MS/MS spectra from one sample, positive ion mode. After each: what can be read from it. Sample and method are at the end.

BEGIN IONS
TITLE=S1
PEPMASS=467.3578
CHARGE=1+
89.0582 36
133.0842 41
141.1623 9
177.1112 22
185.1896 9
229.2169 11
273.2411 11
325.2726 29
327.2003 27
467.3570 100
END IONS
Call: Ion C24H51O8+, likely [M+H]+ of C24H50O8; structure open. Elutes at 479 s.
Fragment ions: 89.0582: C4H9O2+ | 133.0842: C6H13O3+ | 141.1623: C10H21+ | 177.1112: C8H17O4+ | 185.1896: C12H25O+ | 273.2411: C16H33O3+ | 327.2003: C14H31O8+ | 467.3570: C24H51O8+ (precursor)
Candidates for C24H50O8 [M+H]+, with the chance of each: CCCCCCCCCCOCCOCCOCCOCCOCCOCCOCCO, p=0.23 | none of these, p=0.77

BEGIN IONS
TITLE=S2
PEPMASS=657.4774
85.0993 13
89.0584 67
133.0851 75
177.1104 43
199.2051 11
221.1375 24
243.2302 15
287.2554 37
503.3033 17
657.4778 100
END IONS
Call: Unknown. Elutes at 520 s.

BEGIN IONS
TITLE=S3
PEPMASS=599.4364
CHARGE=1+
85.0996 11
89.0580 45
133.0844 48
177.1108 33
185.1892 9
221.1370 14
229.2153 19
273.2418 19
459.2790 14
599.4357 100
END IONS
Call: Ion C30H63O11+, likely [M+H]+ of C30H62O11; structure open. Elutes at 491 s.
Fragment ions: 85.0996: C6H13+ | 133.0844: C6H13O3+ | 177.1108: C8H17O4+ | 185.1892: C12H25O+ | 221.1370: C10H21O5+ | 229.2153: C14H29O2+ | 599.4357: C30H63O11+ (precursor)
Candidates for C30H62O11 [M+H]+, with the chance of each: CCCCCCCCCCOCCOCCOCCOCCOCCOCCOCCOCCOCCOCCO, p=0.43 | none of these, p=0.57

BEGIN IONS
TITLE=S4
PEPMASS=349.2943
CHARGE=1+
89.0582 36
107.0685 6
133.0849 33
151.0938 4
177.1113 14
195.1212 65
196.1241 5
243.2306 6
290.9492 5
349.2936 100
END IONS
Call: Ion C19H41O5+, likely [M+H]+ of C19H40O5; structure open. Elutes at 513 s.
Fragment ions: 107.0685: C4H11O3+ | 195.1212: C8H19O5+ | 243.2306: C15H31O2+ | 349.2936: C19H41O5+ (precursor)
Candidates for C19H40O5 [M+H]+, with the chance of each: 2-[2-[2-(2-undecoxyethoxy)ethoxy]ethoxy]ethanol, CCCCCCCCCCCOCCOCCOCCOCCO, p=0.30 | 2-[2-[2-[2-(3-methyldecoxy)ethoxy]ethoxy]ethoxy]ethanol, CCCCCCCC(C)CCOCCOCCOCCOCCO, p=0.06 | 2-[2-[2-[2-(2-methyldecoxy)ethoxy]ethoxy]ethoxy]ethanol, CCCCCCCCC(C)COCCOCCOCCOCCO, p=0.05 | 2-[2-[2-[2-(9-methyldecoxy)ethoxy]ethoxy]ethoxy]ethanol, CC(C)CCCCCCCCOCCOCCOCCOCCO, p=0.04 | 2-[2-[2-[2-(4-methyldecoxy)ethoxy]ethoxy]ethoxy]ethanol, CCCCCCC(C)CCCOCCOCCOCCOCCO, p=0.03 | none of these, p=0.52

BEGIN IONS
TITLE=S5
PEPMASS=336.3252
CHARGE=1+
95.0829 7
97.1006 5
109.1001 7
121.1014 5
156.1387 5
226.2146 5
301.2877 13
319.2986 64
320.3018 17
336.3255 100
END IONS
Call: The ion is C22H42NO+. Elutes at 661 s.
Fragment ions: 97.1006: C7H13+ | 109.1001: C8H13+ | 226.2146: C14H28NO+ | 301.2877: C22H37+ (H2O + NH3 lost) | 319.2986: C22H39O+ (NH3 lost) | 336.3255: C22H42NO+ (precursor)

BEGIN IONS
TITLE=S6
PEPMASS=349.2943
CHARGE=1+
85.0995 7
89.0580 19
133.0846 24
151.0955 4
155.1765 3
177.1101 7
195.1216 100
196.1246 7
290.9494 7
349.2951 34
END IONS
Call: Ion C19H41O5+, likely [M+H]+ of C19H40O5; structure open. Elutes at 509 s.
Fragment ions: 151.0955: C6H15O4+ | 195.1216: C8H19O5+ | 349.2951: C19H41O5+ (precursor)
Candidates for C19H40O5 [M+H]+, with the chance of each: 2-[2-[2-(2-undecoxyethoxy)ethoxy]ethoxy]ethanol, CCCCCCCCCCCOCCOCCOCCOCCO, p=0.07 | 2-[2-[2-(2-undecan-2-yloxyethoxy)ethoxy]ethoxy]ethanol, CCCCCCCCCC(C)OCCOCCOCCOCCO, p=0.06 | none of these, p=0.87

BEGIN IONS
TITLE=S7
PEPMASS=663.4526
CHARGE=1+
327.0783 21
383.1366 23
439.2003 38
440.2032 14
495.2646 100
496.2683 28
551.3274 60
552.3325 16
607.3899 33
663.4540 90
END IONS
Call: C42H63O4P, seen as [M+H]+. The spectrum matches Tris(2,4-di-tert-butylphenyl)phosphate, c1(C(C)(C)C)ccc(OP(=O)(Oc2ccc(C(C)(C)C)cc2C(C)(C)C)Oc2ccc(C(C)(C)C)cc2C(C)(C)C)c(C(C)(C)C)c1 (MSI level 2). Elutes at 782 s.
Fragment ions: 383.1366: C22H24O4P+ | 439.2003: C26H32O4P+ | 495.2646: C30H40O4P+ | 663.4540: C42H64O4P+ (precursor)

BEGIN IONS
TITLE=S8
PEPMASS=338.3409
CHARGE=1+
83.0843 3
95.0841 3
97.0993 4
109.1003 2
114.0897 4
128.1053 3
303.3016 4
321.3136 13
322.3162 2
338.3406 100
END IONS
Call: Ion C22H44NO+, likely [M+H]+ of C22H43NO; structure open. Elutes at 707 s.
Fragment ions: 83.0843: C6H11+ | 95.0841: C7H11+ | 109.1003: C8H13+ | 114.0897: C6H12NO+ | 128.1053: C7H14NO+ | 303.3016: C22H39+ (H2O + NH3 lost) | 321.3136: C22H41O+ (NH3 lost) | 338.3406: C22H44NO+ (precursor)

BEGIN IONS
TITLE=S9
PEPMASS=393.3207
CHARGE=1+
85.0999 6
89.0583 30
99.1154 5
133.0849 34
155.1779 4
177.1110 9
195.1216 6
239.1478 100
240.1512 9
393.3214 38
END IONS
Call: Ion C21H45O6+, likely [M+H]+ of C21H44O6; structure open. Elutes at 510 s.
Fragment ions: 85.0999: C6H13+ | 99.1154: C7H15+ | 155.1779: C11H23+ | 195.1216: C8H19O5+ | 239.1478: C10H23O6+ | 393.3214: C21H45O6+ (precursor)
Candidates for C21H44O6 [M+H]+, with the chance of each: 2-[2-[2-[2-(2-undecoxyethoxy)ethoxy]ethoxy]ethoxy]ethanol, CCCCCCCCCCCOCCOCCOCCOCCOCCO, p=0.18 | CCCCCCCCCC(C)OCCOCCOCCOCCOCCO, p=0.12 | none of these, p=0.70

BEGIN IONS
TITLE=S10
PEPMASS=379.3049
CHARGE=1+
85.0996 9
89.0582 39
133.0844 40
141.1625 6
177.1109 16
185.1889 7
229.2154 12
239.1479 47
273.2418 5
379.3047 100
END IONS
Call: Ion C20H43O6+, likely [M+H]+ of C20H42O6; structure open. Class: Organooxygen compounds. Elutes at 485 s.
Fragment ions: 85.0996: C6H13+ | 89.0582: C4H9O2+ | 133.0844: C6H13O3+ | 141.1625: C10H21+ | 177.1109: C8H17O4+ | 185.1889: C12H25O+ | 229.2154: C14H29O2+ | 239.1479: C10H23O6+ | 379.3047: C20H43O6+ (precursor)
Candidates for C20H42O6 [M+H]+, with the chance of each: 2-[2-[2-[2-(2-decoxyethoxy)ethoxy]ethoxy]ethoxy]ethanol, CCCCCCCCCCOCCOCCOCCOCCOCCO, p=0.43 | CCCCCCCCC(C)OCCOCCOCCOCCOCCO, p=0.17 | CCCCCCC(C)CCOCCOCCOCCOCCOCCO, p=0.04 | none of these, p=0.36

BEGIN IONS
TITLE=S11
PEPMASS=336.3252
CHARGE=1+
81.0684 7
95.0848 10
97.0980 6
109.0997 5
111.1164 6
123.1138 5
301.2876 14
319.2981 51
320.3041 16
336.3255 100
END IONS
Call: The ion is C22H42NO+. Elutes at 660 s.
Fragment ions: 81.0684: C6H9+ | 95.0848: C7H11+ | 109.0997: C8H13+ | 111.1164: C8H15+ | 301.2876: C22H37+ (H2O + NH3 lost) | 319.2981: C22H39O+ (NH3 lost) | 336.3255: C22H42NO+ (precursor)

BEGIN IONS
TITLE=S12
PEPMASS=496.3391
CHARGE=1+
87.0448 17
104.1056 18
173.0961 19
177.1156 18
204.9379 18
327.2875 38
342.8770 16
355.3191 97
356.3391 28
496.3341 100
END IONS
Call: Level 3: LPE 19:0 | C24H50NO7P | [M+H]+. Elutes at 556 s.
Fragment ions: 327.2875: C20H39O3+ | 355.3191: C22H43O3+ | 496.3341: C24H51NO7P+ (precursor)

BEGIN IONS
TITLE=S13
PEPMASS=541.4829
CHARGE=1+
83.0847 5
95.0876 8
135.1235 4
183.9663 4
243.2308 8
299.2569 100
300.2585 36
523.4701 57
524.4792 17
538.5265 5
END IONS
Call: Ion C33H65O5+, likely [M+H]+ of C33H64O5; structure open. Class: Glycerolipids. Elutes at 731 s.
Fragment ions: 83.0847: C6H11+ | 243.2308: C15H31O2+ | 299.2569: C18H35O3+ | 523.4701: C33H63O4+ (H2O lost)

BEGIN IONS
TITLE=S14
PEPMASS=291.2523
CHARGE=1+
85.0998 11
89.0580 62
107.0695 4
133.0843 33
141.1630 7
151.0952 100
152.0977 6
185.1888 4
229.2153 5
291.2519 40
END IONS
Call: Ion C16H35O4+, likely [M+H]+ of C16H34O4; structure open. Elutes at 481 s.
Fragment ions: 85.0998: C6H13+ | 107.0695: C4H11O3+ | 141.1630: C10H21+ | 151.0952: C6H15O4+ | 185.1888: C12H25O+ | 229.2153: C14H29O2+ (C2H6O2 lost) | 291.2519: C16H35O4+ (precursor)
Candidates for C16H34O4 [M+H]+, with the chance of each: 2-[2-(2-decoxyethoxy)ethoxy]ethanol, CCCCCCCCCCOCCOCCOCCO, p=0.30 | 2-[2-[2-(8-methylnonoxy)ethoxy]ethoxy]ethanol, CC(C)CCCCCCCOCCOCCOCCO, p=0.16 | 2-[2-[2-(7-methylnonoxy)ethoxy]ethoxy]ethanol, CCC(C)CCCCCCOCCOCCOCCO, p=0.06 | 2-[2-[2-(3-methylnonoxy)ethoxy]ethoxy]ethanol, CCCCCCC(C)CCOCCOCCOCCO, p=0.06 | none of these, p=0.42

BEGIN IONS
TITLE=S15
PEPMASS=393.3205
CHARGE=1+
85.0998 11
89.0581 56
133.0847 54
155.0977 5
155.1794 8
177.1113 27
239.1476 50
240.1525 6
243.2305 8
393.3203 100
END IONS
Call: Ion C21H45O6+, likely [M+H]+ of C21H44O6; structure open. Class: Organooxygen compounds. Elutes at 516 s.
Fragment ions: 85.0998: C6H13+ | 239.1476: C10H23O6+ | 243.2305: C15H31O2+ | 393.3203: C21H45O6+ (precursor)
Candidates for C21H44O6 [M+H]+, with the chance of each: 2-[2-[2-[2-(2-undecoxyethoxy)ethoxy]ethoxy]ethoxy]ethanol, CCCCCCCCCCCOCCOCCOCCOCCOCCO, p=0.18 | CCCCCCCCCC(C)OCCOCCOCCOCCOCCO, p=0.12 | none of these, p=0.70

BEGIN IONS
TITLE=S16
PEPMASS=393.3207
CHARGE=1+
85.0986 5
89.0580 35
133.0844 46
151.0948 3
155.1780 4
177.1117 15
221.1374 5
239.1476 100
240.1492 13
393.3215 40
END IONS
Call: Ion C21H45O6+, likely [M+H]+ of C21H44O6; structure open. Elutes at 513 s.
Fragment ions: 155.1780: C11H23+ | 239.1476: C10H23O6+ | 393.3215: C21H45O6+ (precursor)
Candidates for C21H44O6 [M+H]+, with the chance of each: 2-[2-[2-[2-(2-undecoxyethoxy)ethoxy]ethoxy]ethoxy]ethanol, CCCCCCCCCCCOCCOCCOCCOCCOCCO, p=0.18 | CCCCCCCCCC(C)OCCOCCOCCOCCOCCO, p=0.12 | none of these, p=0.70

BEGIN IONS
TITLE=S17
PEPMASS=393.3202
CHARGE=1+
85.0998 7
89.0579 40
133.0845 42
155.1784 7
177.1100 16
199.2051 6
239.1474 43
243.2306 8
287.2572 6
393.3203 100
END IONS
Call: Ion C21H45O6+, likely [M+H]+ of C21H44O6; structure open. Elutes at 515 s.
Fragment ions: 85.0998: C6H13+ | 155.1784: C11H23+ | 199.2051: C13H27O+ | 239.1474: C10H23O6+ | 243.2306: C15H31O2+ | 287.2572: C17H35O3+ | 393.3203: C21H45O6+ (precursor)
Candidates for C21H44O6 [M+H]+, with the chance of each: 2-[2-[2-[2-(2-undecoxyethoxy)ethoxy]ethoxy]ethoxy]ethanol, CCCCCCCCCCCOCCOCCOCCOCCOCCO, p=0.18 | CCCCCCCCCC(C)OCCOCCOCCOCCOCCO, p=0.12 | none of these, p=0.70

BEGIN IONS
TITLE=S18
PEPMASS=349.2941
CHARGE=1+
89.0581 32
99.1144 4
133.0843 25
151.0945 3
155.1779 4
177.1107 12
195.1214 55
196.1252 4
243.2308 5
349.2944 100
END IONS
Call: Ion C19H41O5+, likely [M+H]+ of C19H40O5; structure open. Elutes at 515 s.
Fragment ions: 151.0945: C6H15O4+ | 155.1779: C11H23+ | 195.1214: C8H19O5+ | 243.2308: C15H31O2+ | 349.2944: C19H41O5+ (precursor)
Candidates for C19H40O5 [M+H]+, with the chance of each: 2-[2-[2-(2-undecoxyethoxy)ethoxy]ethoxy]ethanol, CCCCCCCCCCCOCCOCCOCCOCCO, p=0.30 | 2-[2-[2-[2-(3-methyldecoxy)ethoxy]ethoxy]ethoxy]ethanol, CCCCCCCC(C)CCOCCOCCOCCOCCO, p=0.06 | 2-[2-[2-[2-(2-methyldecoxy)ethoxy]ethoxy]ethoxy]ethanol, CCCCCCCCC(C)COCCOCCOCCOCCO, p=0.05 | 2-[2-[2-[2-(9-methyldecoxy)ethoxy]ethoxy]ethoxy]ethanol, CC(C)CCCCCCCCOCCOCCOCCOCCO, p=0.04 | 2-[2-[2-[2-(4-methyldecoxy)ethoxy]ethoxy]ethoxy]ethanol, CCCCCCC(C)CCCOCCOCCOCCOCCO, p=0.03 | none of these, p=0.52

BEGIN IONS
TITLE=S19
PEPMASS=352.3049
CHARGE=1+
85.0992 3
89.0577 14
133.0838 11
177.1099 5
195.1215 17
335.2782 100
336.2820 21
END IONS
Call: The ion is C18H42NO5+. This ion alone may not settle the call. Elutes at 483 s.
Fragment ions: 195.1215: C8H19O5+ | 335.2782: C18H39O5+ (NH3 lost)

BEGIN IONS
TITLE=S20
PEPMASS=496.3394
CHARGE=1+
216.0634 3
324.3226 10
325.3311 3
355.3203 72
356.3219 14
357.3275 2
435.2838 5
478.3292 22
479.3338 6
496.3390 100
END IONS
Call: Level 3: LPE 19:0 | C24H50NO7P | [M+H]+. Elutes at 552 s.
Fragment ions: 324.3226: C21H42NO+ | 435.2838: C22H44O6P+ (C2H7NO lost) | 496.3390: C24H51NO7P+ (precursor)

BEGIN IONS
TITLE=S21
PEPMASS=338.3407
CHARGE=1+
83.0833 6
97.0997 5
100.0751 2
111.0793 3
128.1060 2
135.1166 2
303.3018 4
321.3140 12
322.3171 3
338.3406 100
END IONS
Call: The ion is C22H44NO+. May be an in-source fragment. Elutes at 704 s.
Fragment ions: 97.0997: C7H13+ | 100.0751: C5H10NO+ | 111.0793: C7H11O+ | 128.1060: C7H14NO+ | 135.1166: C10H15+ | 303.3018: C22H39+ (H2O + NH3 lost) | 321.3140: C22H41O+ (NH3 lost) | 338.3406: C22H44NO+ (precursor)

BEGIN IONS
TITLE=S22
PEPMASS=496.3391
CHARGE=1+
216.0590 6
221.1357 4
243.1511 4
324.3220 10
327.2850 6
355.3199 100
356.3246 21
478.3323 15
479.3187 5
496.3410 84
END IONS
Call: LPE 19:0, C24H50NO7P, [M+H]+; lysophosphatidylethanolamine by its class-specific fragments. The spectrum gives chain length, not branching or attachment site. Elutes at 551 s.

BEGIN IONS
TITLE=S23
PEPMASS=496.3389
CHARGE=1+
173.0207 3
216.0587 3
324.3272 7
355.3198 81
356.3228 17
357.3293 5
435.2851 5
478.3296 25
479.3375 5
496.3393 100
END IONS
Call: Fragments are those of a lysophosphatidylethanolamine. Mass fits LPE 19:0, C24H50NO7P, as [M+H]+. Elutes at 553 s.
Fragment ions: 435.2851: C22H44O6P+ (C2H7NO lost) | 496.3393: C24H51NO7P+ (precursor)

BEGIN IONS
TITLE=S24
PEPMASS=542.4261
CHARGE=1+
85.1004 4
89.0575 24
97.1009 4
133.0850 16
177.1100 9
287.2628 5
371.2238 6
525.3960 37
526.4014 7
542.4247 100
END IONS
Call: Ion C27H60NO9+, likely [M+NH4]+ of C27H56O9; structure open. Elutes at 502 s.
Fragment ions: 85.1004: C6H13+ | 97.1009: C7H13+ | 133.0850: C6H13O3+ | 177.1100: C8H17O4+ | 371.2238: C16H35O9+ | 525.3960: C27H57O9+ (NH3 lost) | 542.4247: C27H60NO9+ (precursor)
Candidates for C27H56O9 [M+NH4]+, with the chance of each: CCCCCCCCCCCOCCOCCOCCOCCOCCOCCOCCOCCO, p=0.50 | none of these, p=0.50

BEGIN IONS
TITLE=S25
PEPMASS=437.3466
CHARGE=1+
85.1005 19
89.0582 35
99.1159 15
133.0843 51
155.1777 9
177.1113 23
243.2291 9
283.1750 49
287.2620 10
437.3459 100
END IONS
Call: Ion C23H49O7+, likely [M+H]+ of C23H48O7; structure open. Class: Organooxygen compounds. Elutes at 506 s.
Fragment ions: 85.1005: C6H13+ | 89.0582: C4H9O2+ | 99.1159: C7H15+ | 133.0843: C6H13O3+ | 155.1777: C11H23+ | 177.1113: C8H17O4+ | 243.2291: C15H31O2+ | 437.3459: C23H49O7+ (precursor)
Candidates for C23H48O7 [M+H]+, with the chance of each: CCCCCCCCCCCOCCOCCOCCOCCOCCOCCO, p=0.40 | none of these, p=0.60

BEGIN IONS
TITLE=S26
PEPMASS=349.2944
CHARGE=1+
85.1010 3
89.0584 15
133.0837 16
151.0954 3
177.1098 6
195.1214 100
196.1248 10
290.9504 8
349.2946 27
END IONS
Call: Ion C19H41O5+, likely [M+H]+ of C19H40O5; structure open. Elutes at 510 s.
Fragment ions: 195.1214: C8H19O5+ | 349.2946: C19H41O5+ (precursor)
Candidates for C19H40O5 [M+H]+, with the chance of each: 2-[2-[2-(2-undecoxyethoxy)ethoxy]ethoxy]ethanol, CCCCCCCCCCCOCCOCCOCCOCCO, p=0.07 | 2-[2-[2-(2-undecan-2-yloxyethoxy)ethoxy]ethoxy]ethanol, CCCCCCCCCC(C)OCCOCCOCCOCCO, p=0.06 | none of these, p=0.87

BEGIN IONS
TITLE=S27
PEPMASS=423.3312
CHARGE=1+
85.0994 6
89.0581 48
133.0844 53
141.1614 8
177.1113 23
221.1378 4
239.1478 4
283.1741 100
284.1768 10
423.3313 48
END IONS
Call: Ion C22H47O7+, likely [M+H]+ of C22H46O7; structure open. Elutes at 482 s.
Fragment ions: 133.0844: C6H13O3+ | 177.1113: C8H17O4+ | 239.1478: C10H23O6+ | 283.1741: C12H27O7+ | 423.3313: C22H47O7+ (precursor)
Candidates for C22H46O7 [M+H]+, with the chance of each: CCCCCCCCCCOCCOCCOCCOCCOCCOCCO, p=0.47 | CC(C)CCCCCCCOCCOCCOCCOCCOCCOCCO, p=0.04 | CCCCCC(CCC)COCCOCCOCCOCCOCCOCCO, p=0.04 | none of these, p=0.45

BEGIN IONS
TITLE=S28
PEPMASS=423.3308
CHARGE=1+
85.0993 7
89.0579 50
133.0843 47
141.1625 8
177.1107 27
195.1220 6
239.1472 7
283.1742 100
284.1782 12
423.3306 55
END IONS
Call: Ion C22H47O7+, likely [M+H]+ of C22H46O7; structure open. Elutes at 483 s.
Fragment ions: 133.0843: C6H13O3+ | 141.1625: C10H21+ | 177.1107: C8H17O4+ | 195.1220: C8H19O5+ | 239.1472: C10H23O6+ | 283.1742: C12H27O7+ | 423.3306: C22H47O7+ (precursor)
Candidates for C22H46O7 [M+H]+, with the chance of each: CCCCCCCCCCOCCOCCOCCOCCOCCOCCO, p=0.47 | CC(C)CCCCCCCOCCOCCOCCOCCOCCOCCO, p=0.04 | CCCCCC(CCC)COCCOCCOCCOCCOCCOCCO, p=0.04 | none of these, p=0.45

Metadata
Study organism: Sediment community
Mass spectrometer: maXis
Sample metadata: method: maXis; material: sediment extract
Data set: Standards and Controls Relating to Belizean Sediment Metabolome Analysis
